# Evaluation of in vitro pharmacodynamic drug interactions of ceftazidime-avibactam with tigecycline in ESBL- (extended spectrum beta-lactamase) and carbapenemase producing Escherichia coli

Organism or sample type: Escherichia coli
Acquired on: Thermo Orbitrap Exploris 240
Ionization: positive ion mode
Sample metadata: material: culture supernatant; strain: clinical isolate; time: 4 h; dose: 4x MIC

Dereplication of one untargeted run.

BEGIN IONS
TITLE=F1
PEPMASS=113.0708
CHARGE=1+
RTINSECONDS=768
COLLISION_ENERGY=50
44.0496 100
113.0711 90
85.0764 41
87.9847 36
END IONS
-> Composition C5H9N2O+; not identified further.
Peak formulas, by exact mass: 44.0496 = C2H6N+ (C3H3NO lost); 85.0764 = C4H9N2+ (CO lost); 113.0711 = C5H9N2O+ precursor

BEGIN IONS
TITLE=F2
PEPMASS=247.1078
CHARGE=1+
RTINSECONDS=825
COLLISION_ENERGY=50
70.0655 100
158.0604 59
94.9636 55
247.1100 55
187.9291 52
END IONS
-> Composition C8H20N2NaO3S+; not identified further. Another ion of the same compound would help confirm this.
Peak formulas, by exact mass: 70.0655 = C4H8N+ (C4H12NNaO3S lost); 158.0604 = C5H13NNaOS+ (C3H7NO2 lost); 247.1100 = C8H20N2NaO3S+ precursor

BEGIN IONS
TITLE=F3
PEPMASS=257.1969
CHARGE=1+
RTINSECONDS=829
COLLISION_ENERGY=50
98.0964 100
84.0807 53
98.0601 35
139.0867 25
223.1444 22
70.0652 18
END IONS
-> Composition C12H25N4O2+; not identified further.
Peak formulas, by exact mass: 70.0652 = C4H8N+ (C8H17N3O2 lost); 84.0807 = C5H10N+ (C7H15N3O2 lost); 98.0601 = C5H8NO+ (C7H17N3O lost); 98.0964 = C6H12N+ (C6H13N3O2 lost); 139.0867 = C7H11N2O+ (C5H14N2O lost)

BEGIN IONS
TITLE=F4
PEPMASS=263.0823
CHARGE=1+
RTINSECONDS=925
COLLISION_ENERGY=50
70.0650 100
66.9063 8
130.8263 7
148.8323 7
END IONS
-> Composition C8H20KN2O3S+; not identified further. Another ion of the same compound would help confirm this.
Peak formulas, by exact mass: 70.0650 = C4H8N+ (C4H12KNO3S lost)

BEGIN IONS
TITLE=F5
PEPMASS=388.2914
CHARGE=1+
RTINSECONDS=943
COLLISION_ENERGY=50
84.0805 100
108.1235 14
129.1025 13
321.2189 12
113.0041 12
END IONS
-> Ion C18H38N5O4+, likely [M+H]+ of C18H37N5O4; structure open. Another ion of the same compound would help confirm this.
Peak formulas, by exact mass: 84.0805 = C5H10N+; 129.1025 = C6H13N2O+

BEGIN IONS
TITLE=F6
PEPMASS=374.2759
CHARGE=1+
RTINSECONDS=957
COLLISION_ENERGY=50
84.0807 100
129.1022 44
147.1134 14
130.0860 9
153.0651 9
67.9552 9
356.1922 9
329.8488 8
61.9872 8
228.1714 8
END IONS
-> Ion C17H36N5O4+, likely [M+H]+ of C17H35N5O4; structure open.
Peak formulas, by exact mass: 84.0807 = C5H10N+; 129.1022 = C6H13N2O+; 130.0860 = C6H12NO2+; 147.1134 = C6H15N2O2+; 153.0651 = C7H9N2O2+; 228.1714 = C11H22N3O2+ (C6H14N2O2 lost)
Ranked candidates for C17H35N5O4 [M+H]+: lysylvalyllysine, CC(C)C(NC(=O)C(N)CCCCN)C(=O)NC(CCCCN)C(=O)O (62%); not listed (38%)
